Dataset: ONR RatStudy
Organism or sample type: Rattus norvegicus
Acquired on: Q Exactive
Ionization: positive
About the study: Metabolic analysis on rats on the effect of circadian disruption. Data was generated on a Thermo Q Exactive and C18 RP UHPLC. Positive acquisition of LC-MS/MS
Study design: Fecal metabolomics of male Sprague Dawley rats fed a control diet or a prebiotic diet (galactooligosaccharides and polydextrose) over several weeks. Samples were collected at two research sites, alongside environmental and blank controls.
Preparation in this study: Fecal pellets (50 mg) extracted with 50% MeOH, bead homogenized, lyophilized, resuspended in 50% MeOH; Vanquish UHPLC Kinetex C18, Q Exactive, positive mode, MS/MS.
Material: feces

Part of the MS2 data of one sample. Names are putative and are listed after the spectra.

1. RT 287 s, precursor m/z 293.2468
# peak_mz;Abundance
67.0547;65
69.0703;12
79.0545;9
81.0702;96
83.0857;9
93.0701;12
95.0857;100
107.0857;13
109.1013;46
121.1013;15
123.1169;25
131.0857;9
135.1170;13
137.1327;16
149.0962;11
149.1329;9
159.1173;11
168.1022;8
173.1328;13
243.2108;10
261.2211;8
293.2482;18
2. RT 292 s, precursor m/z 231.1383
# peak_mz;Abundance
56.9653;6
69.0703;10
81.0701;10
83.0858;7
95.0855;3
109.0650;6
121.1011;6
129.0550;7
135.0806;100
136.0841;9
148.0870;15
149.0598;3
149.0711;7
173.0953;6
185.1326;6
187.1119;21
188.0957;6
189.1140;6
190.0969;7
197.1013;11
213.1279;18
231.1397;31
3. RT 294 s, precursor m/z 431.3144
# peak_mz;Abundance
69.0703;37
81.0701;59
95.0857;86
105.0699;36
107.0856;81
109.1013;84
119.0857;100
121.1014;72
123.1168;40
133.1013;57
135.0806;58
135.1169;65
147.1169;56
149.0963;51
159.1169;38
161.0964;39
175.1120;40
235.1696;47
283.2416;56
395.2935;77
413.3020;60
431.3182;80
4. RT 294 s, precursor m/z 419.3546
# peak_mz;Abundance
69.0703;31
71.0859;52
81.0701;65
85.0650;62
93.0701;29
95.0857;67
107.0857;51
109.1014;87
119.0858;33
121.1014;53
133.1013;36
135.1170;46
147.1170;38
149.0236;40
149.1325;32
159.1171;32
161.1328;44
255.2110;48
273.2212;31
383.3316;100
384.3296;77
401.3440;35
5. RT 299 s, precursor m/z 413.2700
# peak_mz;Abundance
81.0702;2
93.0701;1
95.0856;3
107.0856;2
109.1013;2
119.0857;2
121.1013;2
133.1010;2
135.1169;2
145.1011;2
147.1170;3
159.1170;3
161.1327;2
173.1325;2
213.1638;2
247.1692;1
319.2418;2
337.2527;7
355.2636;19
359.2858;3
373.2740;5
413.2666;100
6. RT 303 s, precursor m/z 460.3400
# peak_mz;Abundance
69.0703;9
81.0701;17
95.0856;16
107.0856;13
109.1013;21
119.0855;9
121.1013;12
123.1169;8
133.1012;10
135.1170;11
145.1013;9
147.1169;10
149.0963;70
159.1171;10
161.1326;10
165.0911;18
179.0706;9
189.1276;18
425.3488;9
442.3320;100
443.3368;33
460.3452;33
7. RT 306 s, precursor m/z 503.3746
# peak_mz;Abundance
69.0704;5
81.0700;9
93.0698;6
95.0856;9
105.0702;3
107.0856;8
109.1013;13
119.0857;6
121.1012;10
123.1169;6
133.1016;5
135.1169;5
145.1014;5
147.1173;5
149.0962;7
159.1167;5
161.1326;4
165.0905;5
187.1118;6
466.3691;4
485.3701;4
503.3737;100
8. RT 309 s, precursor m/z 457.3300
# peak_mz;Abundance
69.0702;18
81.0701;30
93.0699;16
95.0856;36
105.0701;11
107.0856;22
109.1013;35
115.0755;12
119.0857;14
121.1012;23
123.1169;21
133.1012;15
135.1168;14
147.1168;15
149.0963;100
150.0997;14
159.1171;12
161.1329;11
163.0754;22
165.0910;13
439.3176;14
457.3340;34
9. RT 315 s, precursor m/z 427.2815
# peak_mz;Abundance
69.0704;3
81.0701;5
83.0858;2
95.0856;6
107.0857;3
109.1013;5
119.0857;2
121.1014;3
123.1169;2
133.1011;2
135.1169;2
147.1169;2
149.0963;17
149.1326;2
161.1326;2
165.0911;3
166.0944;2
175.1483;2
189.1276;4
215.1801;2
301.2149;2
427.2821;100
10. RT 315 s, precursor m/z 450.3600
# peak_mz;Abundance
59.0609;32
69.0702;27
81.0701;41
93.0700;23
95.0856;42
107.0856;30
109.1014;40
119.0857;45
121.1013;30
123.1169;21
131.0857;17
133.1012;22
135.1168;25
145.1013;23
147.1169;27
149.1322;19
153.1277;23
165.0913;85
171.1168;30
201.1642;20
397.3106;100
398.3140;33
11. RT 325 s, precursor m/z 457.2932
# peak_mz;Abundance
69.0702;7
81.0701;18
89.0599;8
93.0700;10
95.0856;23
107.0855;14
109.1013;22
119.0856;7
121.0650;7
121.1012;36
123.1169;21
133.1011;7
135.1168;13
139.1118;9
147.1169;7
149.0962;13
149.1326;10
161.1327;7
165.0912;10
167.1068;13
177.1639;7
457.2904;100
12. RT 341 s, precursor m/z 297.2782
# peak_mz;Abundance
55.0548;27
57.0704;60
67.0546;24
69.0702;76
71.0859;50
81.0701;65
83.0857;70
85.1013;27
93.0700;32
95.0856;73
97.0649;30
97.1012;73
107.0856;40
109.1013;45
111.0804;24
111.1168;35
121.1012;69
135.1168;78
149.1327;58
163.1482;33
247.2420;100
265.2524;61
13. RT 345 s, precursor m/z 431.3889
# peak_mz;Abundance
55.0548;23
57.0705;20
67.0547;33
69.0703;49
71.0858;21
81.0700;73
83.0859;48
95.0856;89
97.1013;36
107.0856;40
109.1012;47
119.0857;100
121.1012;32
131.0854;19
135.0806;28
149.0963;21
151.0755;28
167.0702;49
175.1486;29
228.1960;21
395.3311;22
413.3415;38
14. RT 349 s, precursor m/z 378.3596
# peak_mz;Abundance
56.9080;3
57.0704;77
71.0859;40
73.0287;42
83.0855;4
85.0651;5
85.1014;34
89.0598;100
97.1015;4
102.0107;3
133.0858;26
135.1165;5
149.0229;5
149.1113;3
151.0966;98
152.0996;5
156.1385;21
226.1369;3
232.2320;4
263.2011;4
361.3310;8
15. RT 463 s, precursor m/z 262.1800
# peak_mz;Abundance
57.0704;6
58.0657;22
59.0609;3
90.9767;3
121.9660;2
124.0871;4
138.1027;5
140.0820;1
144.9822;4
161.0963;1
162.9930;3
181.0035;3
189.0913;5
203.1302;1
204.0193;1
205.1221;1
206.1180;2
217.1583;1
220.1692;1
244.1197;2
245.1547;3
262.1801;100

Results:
1 (293.2468): Composition C19H33O2+; not identified further. Likely class: Fatty Acyls.
Fragment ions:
293.2482 C19H33O2+ precursor
261.2211 C18H29O+
243.2108 C18H27+
159.1173 C12H15+
149.1329 C11H17+
149.0962 C10H13O+
137.1327 C10H17+
135.1170 C10H15+
131.0857 C10H11+
123.1169 C9H15+
121.1013 C9H13+
109.1013 C8H13+
107.0857 C8H11+
95.0857 C7H11+
93.0701 C7H9+
83.0857 C6H11+
81.0702 C6H9+
79.0545 C6H7+
69.0703 C5H9+
67.0547 C5H7+
2 (231.1383): Composition C15H19O2+; not identified further.
Fragment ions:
231.1397 C15H19O2+ precursor
213.1279 C15H17O+
187.1119 C13H15O+
185.1326 C14H17+
173.0953 C12H13O+
135.0806 C9H11O+
121.1011 C9H13+
109.0650 C7H9O+
83.0858 C6H11+
81.0701 C6H9+
69.0703 C5H9+
3 (431.3144): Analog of Methyl glycyrrhetinate (COC(=O)C1(C)CCC2(C)CCC3(C)C(=CC(=O)C4C5(C)CCC(O)C(C)(C)C5CCC43C)C2C1); mass difference -54.0470, -C4H6. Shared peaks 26, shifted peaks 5. Likely C27H42O4, observed as [M+H]+. The formula is firmer than the structure.
Fragment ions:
431.3182 C27H43O4+ precursor
235.1696 C15H23O2+
175.1120 C12H15O+
161.0964 C11H13O+
159.1169 C12H15+
149.0963 C10H13O+
147.1169 C11H15+
135.1169 C10H15+
135.0806 C9H11O+
133.1013 C10H13+
123.1168 C9H15+
121.1014 C9H13+
119.0857 C9H11+
109.1013 C8H13+
107.0856 C8H11+
105.0699 C8H9+
95.0857 C7H11+
81.0701 C6H9+
69.0703 C5H9+
4 (419.3546): Composition C27H47O3+; not identified further. Another ion of the same compound would help confirm this.
Fragment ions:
401.3440 C27H45O2+
383.3316 C27H43O+
273.2212 C19H29O+
161.1328 C12H17+
159.1171 C12H15+
149.1325 C11H17+
147.1170 C11H15+
135.1170 C10H15+
133.1013 C10H13+
121.1014 C9H13+
119.0858 C9H11+
109.1014 C8H13+
107.0857 C8H11+
95.0857 C7H11+
93.0701 C7H9+
85.0650 C5H9O+
81.0701 C6H9+
71.0859 C5H11+
69.0703 C5H9+
5 (413.2700): C26H37O4+ fits the precursor and fragments; [M+H]+ of C26H36O4. Structure not assigned.
Fragment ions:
413.2666 C26H37O4+ precursor
355.2636 C24H35O2+
337.2527 C24H33O+
319.2418 C24H31+
247.1692 C16H23O2+
213.1638 C16H21+
173.1325 C13H17+
161.1327 C12H17+
159.1170 C12H15+
147.1170 C11H15+
145.1011 C11H13+
135.1169 C10H15+
133.1010 C10H13+
121.1013 C9H13+
119.0857 C9H11+
109.1013 C8H13+
107.0856 C8H11+
95.0856 C7H11+
93.0701 C7H9+
81.0702 C6H9+
6 (460.3400): Composition C28H46NO4+; not identified further.
Fragment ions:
460.3452 C28H46NO4+ precursor
442.3320 C28H44NO3+
189.1276 C13H17O+
179.0706 C10H11O3+
165.0911 C10H13O2+
161.1326 C12H17+
159.1171 C12H15+
149.0963 C10H13O+
147.1169 C11H15+
145.1013 C11H13+
135.1170 C10H15+
133.1012 C10H13+
123.1169 C9H15+
121.1013 C9H13+
119.0855 C9H11+
109.1013 C8H13+
107.0856 C8H11+
95.0856 C7H11+
81.0701 C6H9+
69.0703 C5H9+
7 (503.3746): Level 3: related to the [M+H-H2O]+ ion of alisol A 24-acetate, CC(=O)OC(C(O)CC(C)C1=C2CC(O)C3C4(C)CCC(=O)C(C)(C)C4CCC3(C)C2(C)CC1)C(C)(C)O, with -C (-12.0000 Da). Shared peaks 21, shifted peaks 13. That gives C31H51O5+. Treat the relationship as a lead only.
Fragment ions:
503.3737 C31H51O5+ precursor
161.1326 C12H17+
159.1167 C12H15+
149.0962 C10H13O+
147.1173 C11H15+
145.1014 C11H13+
135.1169 C10H15+
133.1016 C10H13+
123.1169 C9H15+
121.1012 C9H13+
119.0857 C9H11+
109.1013 C8H13+
107.0856 C8H11+
105.0702 C8H9+
95.0856 C7H11+
93.0698 C7H9+
81.0700 C6H9+
69.0704 C5H9+
8 (457.3300): Ion formula probably C29H45O4+.
Fragment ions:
457.3340 C29H45O4+ precursor
165.0910 C10H13O2+
163.0754 C10H11O2+
161.1329 C12H17+
159.1171 C12H15+
149.0963 C10H13O+
147.1168 C11H15+
135.1168 C10H15+
133.1012 C10H13+
123.1169 C9H15+
121.1012 C9H13+
119.0857 C9H11+
115.0755 C6H11O2+
109.1013 C8H13+
107.0856 C8H11+
105.0701 C8H9+
95.0856 C7H11+
93.0699 C7H9+
81.0701 C6H9+
69.0702 C5H9+
9 (427.2815): Ion C25H40NaO4+, likely [M+Na]+ of C25H40O4; structure open.
Fragment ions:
427.2821 C25H40NaO4+ precursor
215.1801 C16H23+
189.1276 C13H17O+
175.1483 C13H19+
165.0911 C10H13O2+
161.1326 C12H17+
149.1326 C11H17+
149.0963 C10H13O+
147.1169 C11H15+
135.1169 C10H15+
133.1011 C10H13+
123.1169 C9H15+
121.1014 C9H13+
119.0857 C9H11+
109.1013 C8H13+
107.0857 C8H11+
95.0856 C7H11+
83.0858 C6H11+
81.0701 C6H9+
69.0704 C5H9+
10 (450.3600): Ion formula probably C27H48NO4+.
Fragment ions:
397.3106 C27H41O2+
201.1642 C15H21+
171.1168 C13H15+
165.0913 C10H13O2+
153.1277 C10H17O+
149.1322 C11H17+
147.1169 C11H15+
145.1013 C11H13+
135.1168 C10H15+
133.1012 C10H13+
131.0857 C10H11+
123.1169 C9H15+
121.1013 C9H13+
119.0857 C9H11+
109.1014 C8H13+
107.0856 C8H11+
95.0856 C7H11+
93.0700 C7H9+
81.0701 C6H9+
69.0702 C5H9+
11 (457.2932): Best formula C26H42O5 as [M+Na]+; not identified further.
Fragment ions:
457.2904 C26H42NaO5+ precursor
177.1639 C13H21+
167.1068 C10H15O2+
165.0912 C10H13O2+
161.1327 C12H17+
149.1326 C11H17+
149.0962 C10H13O+
147.1169 C11H15+
139.1118 C9H15O+
135.1168 C10H15+
133.1011 C10H13+
123.1169 C9H15+
121.1012 C9H13+
121.0650 C8H9O+
119.0856 C9H11+
109.1013 C8H13+
107.0855 C8H11+
95.0856 C7H11+
93.0700 C7H9+
81.0701 C6H9+
69.0702 C5H9+
12 (297.2782): Composition C19H37O2+; not identified further. Likely class: Fatty Acyls.
Fragment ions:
265.2524 C18H33O+
247.2420 C18H31+
163.1482 C12H19+
149.1327 C11H17+
135.1168 C10H15+
121.1012 C9H13+
111.1168 C8H15+
111.0804 C7H11O+
109.1013 C8H13+
107.0856 C8H11+
97.1012 C7H13+
97.0649 C6H9O+
95.0856 C7H11+
93.0700 C7H9+
85.1013 C6H13+
83.0857 C6H11+
81.0701 C6H9+
71.0859 C5H11+
69.0702 C5H9+
67.0546 C5H7+
57.0704 C4H9+
55.0548 C4H7+
13 (431.3889): Level 4: C29H50O2 | [M+H]+.
Fragment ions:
175.1486 C13H19+
151.0755 C9H11O2+
149.0963 C10H13O+
135.0806 C9H11O+
131.0854 C10H11+
121.1012 C9H13+
119.0857 C9H11+
109.1012 C8H13+
107.0856 C8H11+
97.1013 C7H13+
95.0856 C7H11+
83.0859 C6H11+
81.0700 C6H9+
71.0858 C5H11+
69.0703 C5H9+
67.0547 C5H7+
57.0705 C4H9+
55.0548 C4H7+
14 (378.3596): Composition C21H48NO4+; not identified further.
Fragment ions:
361.3310 C21H45O4+
156.1385 C9H18NO+
151.0966 C6H15O4+
135.1165 C10H15+
97.1015 C7H13+
85.1014 C6H13+
85.0651 C5H9O+
73.0287 C3H5O2+
71.0859 C5H11+
57.0704 C4H9+
15 (262.1800): Composition C16H24NO2+; not identified further.
Fragment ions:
262.1801 C16H24NO2+ precursor
245.1547 C16H21O2+
206.1180 C12H16NO2+
189.0913 C12H13O2+
58.0657 C3H8N+
57.0704 C4H9+
